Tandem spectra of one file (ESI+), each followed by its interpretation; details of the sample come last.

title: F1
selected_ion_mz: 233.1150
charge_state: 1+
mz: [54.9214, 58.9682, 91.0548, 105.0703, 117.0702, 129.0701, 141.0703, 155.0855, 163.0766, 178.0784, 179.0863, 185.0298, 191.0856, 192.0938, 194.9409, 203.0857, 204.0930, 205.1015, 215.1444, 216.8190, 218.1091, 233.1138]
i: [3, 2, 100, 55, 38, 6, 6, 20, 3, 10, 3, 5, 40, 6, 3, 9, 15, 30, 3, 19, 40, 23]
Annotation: The ion is C12H18NaO3+. This ion alone may not settle the call. Estimated probability 0.98. Retention time: 5.9 min.
Annotated peaks: 91.0548 = C7H7+ (C5H11NaO3 lost) | 105.0703 = C8H9+ (C4H9NaO3 lost) | 117.0702 = C9H9+ (C3H9NaO3 lost) | 129.0701 = C10H9+ (C2H9NaO3 lost) | 141.0703 = C11H9+ (CH9NaO3 lost) | 155.0855 = C12H11+ (H7NaO3 lost) | 233.1138 = C12H18NaO3+ precursor

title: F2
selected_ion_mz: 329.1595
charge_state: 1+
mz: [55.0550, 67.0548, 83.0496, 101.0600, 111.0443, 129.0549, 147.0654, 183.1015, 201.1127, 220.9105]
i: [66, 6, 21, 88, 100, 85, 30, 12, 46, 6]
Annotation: The ion is C16H25O7+. Estimated probability 0.99. Retention time: 5.9 min.
Chance of each structure for C16H26O8 [M+H-H2O]+: 6-[4-(5-carboxypentanoyloxy)butoxy]-6-oxohexanoic acid, O=C(O)CCCCC(=O)OCCCCOC(=O)CCCCC(=O)O (0.31) | 6-[3-(5-carboxypentanoyloxy)butoxy]-6-oxohexanoic acid, CC(CCOC(=O)CCCCC(=O)O)OC(=O)CCCCC(=O)O (0.12) | CC(COC(=O)CCCCC(=O)O)COC(=O)CCCCC(=O)O (0.12) | something else (0.45)
Annotated peaks: 55.0550 = C4H7+ | 67.0548 = C5H7+ | 83.0496 = C5H7O+ | 101.0600 = C5H9O2+ | 111.0443 = C6H7O2+ | 129.0549 = C6H9O3+ | 147.0654 = C6H11O4+ (C10H14O3 lost) | 183.1015 = C10H15O3+ (C6H10O4 lost) | 201.1127 = C10H17O4+ (C6H8O3 lost)

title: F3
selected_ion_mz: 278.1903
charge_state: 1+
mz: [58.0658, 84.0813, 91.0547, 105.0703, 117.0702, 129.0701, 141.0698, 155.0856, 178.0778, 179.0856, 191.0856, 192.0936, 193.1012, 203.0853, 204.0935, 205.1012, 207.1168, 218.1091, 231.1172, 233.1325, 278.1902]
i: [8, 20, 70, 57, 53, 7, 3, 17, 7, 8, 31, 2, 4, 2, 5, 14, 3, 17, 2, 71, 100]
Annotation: The ion is C20H24N+. Estimated probability 1.00. Retention time: 5.9 min.
Annotated peaks: 58.0658 = C3H8N+ | 84.0813 = C5H10N+ (C15H14 lost) | 91.0547 = C7H7+ (C13H17N lost) | 105.0703 = C8H9+ (C12H15N lost) | 117.0702 = C9H9+ (C11H15N lost) | 129.0701 = C10H9+ (C10H15N lost) | 155.0856 = C12H11+ (C8H13N lost) | 179.0856 = C14H11+ (C6H13N lost) | 191.0856 = C15H11+ (C5H13N lost) | 193.1012 = C15H13+ (C5H11N lost) | 205.1012 = C16H13+ (C4H11N lost) | 207.1168 = C16H15+ (C4H9N lost) | 218.1091 = C17H14+• | 233.1325 = C18H17+ (C2H7N lost) | 278.1902 = C20H24N+ precursor

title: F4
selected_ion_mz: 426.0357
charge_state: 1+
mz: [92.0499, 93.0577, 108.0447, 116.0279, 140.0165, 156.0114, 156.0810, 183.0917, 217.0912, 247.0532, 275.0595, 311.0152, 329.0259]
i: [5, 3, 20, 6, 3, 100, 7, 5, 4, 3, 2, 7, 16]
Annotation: Ion C15H16N5O4S3+, likely [M+H]+ of C15H15N5O4S3; structure open. Class: Benzene and substituted derivatives. Estimated probability 1.00. Retention time: 5.7 min.
Chance of each structure for C15H15N5O4S3 [M+H]+: Cc1nnc(NS(=O)(=O)c2ccc(NS(=O)(=O)c3ccc(N)cc3)cc2)s1 (in silico) (0.22) | something else (0.78)
Annotated peaks: 92.0499 = C6H6N+ | 108.0447 = C6H6NO+ | 116.0279 = C3H6N3S+ | 156.0114 = C6H6NO2S+ | 156.0810 = C11H10N+ | 329.0259 = C10H11N5O4S2+•

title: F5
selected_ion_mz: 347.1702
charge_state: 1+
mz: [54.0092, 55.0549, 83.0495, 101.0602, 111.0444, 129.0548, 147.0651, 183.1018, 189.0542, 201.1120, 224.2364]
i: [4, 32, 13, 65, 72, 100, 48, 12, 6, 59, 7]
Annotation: Ion C16H27O8+, likely [M+H]+ of C16H26O8; structure open. Estimated probability 0.91. Retention time: 5.9 min.
Chance of each structure for C16H26O8 [M+H]+: 6-[4-(5-carboxypentanoyloxy)butoxy]-6-oxohexanoic acid, O=C(O)CCCCC(=O)OCCCCOC(=O)CCCCC(=O)O (0.46) | 6-[3-(5-carboxypentanoyloxy)butoxy]-6-oxohexanoic acid, CC(CCOC(=O)CCCCC(=O)O)OC(=O)CCCCC(=O)O (0.15) | CC(COC(=O)CCCCC(=O)O)COC(=O)CCCCC(=O)O (0.05) | something else (0.34)
Annotated peaks: 55.0549 = C4H7+ | 83.0495 = C5H7O+ | 101.0602 = C5H9O2+ | 111.0444 = C6H7O2+ | 129.0548 = C6H9O3+ | 147.0651 = C6H11O4+ | 183.1018 = C10H15O3+ (C6H12O5 lost) | 201.1120 = C10H17O4+ (C6H10O4 lost)

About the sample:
Mass spectrometer: Q Exactive HF
Preparation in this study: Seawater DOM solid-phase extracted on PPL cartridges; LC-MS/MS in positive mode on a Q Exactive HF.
Method: LC-MS/MS positive mode, Q Exactive HF
Run type: pooled QC
Title: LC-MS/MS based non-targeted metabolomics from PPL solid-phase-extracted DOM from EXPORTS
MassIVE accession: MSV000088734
